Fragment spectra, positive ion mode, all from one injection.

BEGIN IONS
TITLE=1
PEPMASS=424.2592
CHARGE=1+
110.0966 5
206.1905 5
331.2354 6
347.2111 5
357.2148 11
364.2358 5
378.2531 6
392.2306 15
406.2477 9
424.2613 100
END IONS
Likely formula C25H33N3O3 ([M+H]+, ion C25H34N3O3+). It comes off at 50.4 min.
Annotated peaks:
- 110.0966 = C7H12N+
- 206.1905 = C14H24N+
- 331.2354 = C20H31N2O2+ loss of C5H3NO
- 347.2111 = C23H27N2O+ loss of C2H7NO2
- 357.2148 = C21H29N2O3+ loss of C4H5N
- 364.2358 = C23H30N3O+ loss of C2H4O2
- 378.2531 = C24H32N3O+ loss of CH2O2
- 392.2306 = C24H30N3O2+ loss of CH4O
- 406.2477 = C25H32N3O2+ loss of H2O
- 424.2613 = precursor
Chance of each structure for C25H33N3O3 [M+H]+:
- COC1=CC(c2ccc[nH]2)=NC1=Cc1ccc(CCCCCCCCCCC(=O)O)[nH]1, p=0.51
- not listed, p=0.49

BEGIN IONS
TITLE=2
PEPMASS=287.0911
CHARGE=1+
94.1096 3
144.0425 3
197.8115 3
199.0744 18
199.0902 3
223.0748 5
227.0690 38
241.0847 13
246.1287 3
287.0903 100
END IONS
Likely formula C16H14O5 ([M+H]+, ion C16H15O5+). It comes off at 50.7 min.
Annotated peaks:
- 199.0744 = C13H11O2+ loss of C3H4O3
- 223.0748 = C15H11O2+ loss of CH2O2 + H2O
- 227.0690 = C14H11O3+ loss of C2H4O2
- 241.0847 = C15H13O3+ loss of CH2O2
- 287.0903 = precursor
Chance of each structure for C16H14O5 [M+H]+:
- DNPA, CC1=C2C(=O)c3c(O)cccc3C=C2CC(CC(=O)O)O1, p=0.43
- CC1OC(CC(=O)O)CC2=C1C(=O)c1ccccc1C2=O, p=0.03
- not listed, p=0.54

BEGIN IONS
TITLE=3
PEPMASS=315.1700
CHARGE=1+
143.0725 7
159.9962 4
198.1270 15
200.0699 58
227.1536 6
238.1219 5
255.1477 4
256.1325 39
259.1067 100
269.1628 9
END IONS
Likely formula C18H22N2O3 ([M+H]+, ion C18H23N2O3+). It comes off at 50.9 min.
Annotated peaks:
- 198.1270 = C14H16N+
- 200.0699 = C12H10NO2+
- 227.1536 = C15H19N2+ loss of C3H4O3
- 238.1219 = C16H16NO+ loss of C2H7NO2
- 255.1477 = C16H19N2O+ loss of C2H4O2
- 256.1325 = C16H18NO2+ loss of C2H5NO
- 259.1067 = C14H15N2O3+ loss of C4H8
- 269.1628 = C17H21N2O+ loss of CH2O2
Chance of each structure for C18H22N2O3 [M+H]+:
- CC(=O)NC(Cc1c[nH]c2c(CC=C(C)C)cccc12)C(=O)O (in silico), p=0.06
- CC(=O)NC(Cc1c[nH]c2cc(CC=C(C)C)ccc12)C(=O)O, p=0.05
- not listed, p=0.89

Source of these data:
Source: Streptomyces coelicolor
Instrument: Diones UltiMate 3000
Preparation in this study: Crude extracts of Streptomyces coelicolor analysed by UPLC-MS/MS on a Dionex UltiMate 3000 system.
Project: Streptomyces data August 2019
